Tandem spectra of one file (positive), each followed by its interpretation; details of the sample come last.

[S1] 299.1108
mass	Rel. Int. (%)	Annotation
211.0584	11	C8H12NaO5+ loss of C4H8O2
212.0616	1
225.0740	5	C9H14NaO5+ loss of C3H6O2
271.0796	9	C10H16NaO7+ loss of C2H4
299.1109	100	precursor
Annotation?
[M+Na]+ of C12H20O7: Triethyl citrate, CCOC(=O)CC(O)(CC(=O)OCC)C(=O)OCC. It comes off at 46 s.
Chance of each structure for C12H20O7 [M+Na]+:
- Triethyl citrate, CCOC(=O)CC(O)(CC(=O)OCC)C(=O)OCC: 0.93
- something else: 0.07

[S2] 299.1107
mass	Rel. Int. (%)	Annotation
179.0321	1	C7H8NaO4+
211.0583	11	C8H12NaO5+ loss of C4H8O2
212.0611	1
225.0740	5	C9H14NaO5+ loss of C3H6O2
271.0795	7	C10H16NaO7+ loss of C2H4
299.1108	100	precursor
What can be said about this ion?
[M+Na]+ of C12H20O7: Triethyl citrate, CCOC(=O)CC(O)(CC(=O)OCC)C(=O)OCC. It comes off at 68 s.
Chance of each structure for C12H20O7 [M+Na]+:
- Triethyl citrate, CCOC(=O)CC(O)(CC(=O)OCC)C(=O)OCC: 0.93
- something else: 0.07

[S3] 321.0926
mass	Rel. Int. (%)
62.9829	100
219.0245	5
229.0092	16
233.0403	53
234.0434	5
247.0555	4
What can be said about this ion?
Unknown. It comes off at 71 s.

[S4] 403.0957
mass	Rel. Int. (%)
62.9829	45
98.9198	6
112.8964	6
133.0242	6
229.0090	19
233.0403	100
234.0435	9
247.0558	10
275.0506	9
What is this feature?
No annotation. It comes off at 72 s.

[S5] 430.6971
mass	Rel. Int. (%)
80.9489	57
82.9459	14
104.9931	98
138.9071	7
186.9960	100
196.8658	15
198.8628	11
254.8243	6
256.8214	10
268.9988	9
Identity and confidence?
Unknown. It comes off at 74 s.

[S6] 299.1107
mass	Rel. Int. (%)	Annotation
136.9409	1
179.0324	1	C7H8NaO4+
211.0584	10	C8H12NaO5+ loss of C4H8O2
212.0623	1
225.0740	4	C9H14NaO5+ loss of C3H6O2
271.0795	7	C10H16NaO7+ loss of C2H4
272.0830	1
299.1109	100	precursor
Which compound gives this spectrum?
[M+Na]+ of C12H20O7: Triethyl citrate, CCOC(=O)CC(O)(CC(=O)OCC)C(=O)OCC. It comes off at 78 s.
Chance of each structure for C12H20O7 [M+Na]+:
- Triethyl citrate, CCOC(=O)CC(O)(CC(=O)OCC)C(=O)OCC: 0.92
- something else: 0.08

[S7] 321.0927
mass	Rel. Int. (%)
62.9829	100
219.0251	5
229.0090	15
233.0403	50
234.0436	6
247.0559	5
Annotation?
No annotation. It comes off at 82 s.

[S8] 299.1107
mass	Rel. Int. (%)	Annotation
211.0585	10	C8H12NaO5+ loss of C4H8O2
212.0626	1
225.0741	5	C9H14NaO5+ loss of C3H6O2
271.0797	9	C10H16NaO7+ loss of C2H4
299.1109	100	precursor
Best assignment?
[M+Na]+ of C12H20O7: Triethyl citrate, CCOC(=O)CC(O)(CC(=O)OCC)C(=O)OCC. It comes off at 176 s.
Chance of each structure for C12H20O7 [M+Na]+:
- Triethyl citrate, CCOC(=O)CC(O)(CC(=O)OCC)C(=O)OCC: 0.93
- something else: 0.07

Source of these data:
Species: Homo sapiens
Acquired on: Q Exactive
Study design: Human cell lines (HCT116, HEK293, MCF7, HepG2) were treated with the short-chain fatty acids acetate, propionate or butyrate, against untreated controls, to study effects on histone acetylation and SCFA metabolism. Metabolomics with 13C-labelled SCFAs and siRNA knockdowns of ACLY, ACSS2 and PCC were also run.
This injection: material: cultured cells
Dataset: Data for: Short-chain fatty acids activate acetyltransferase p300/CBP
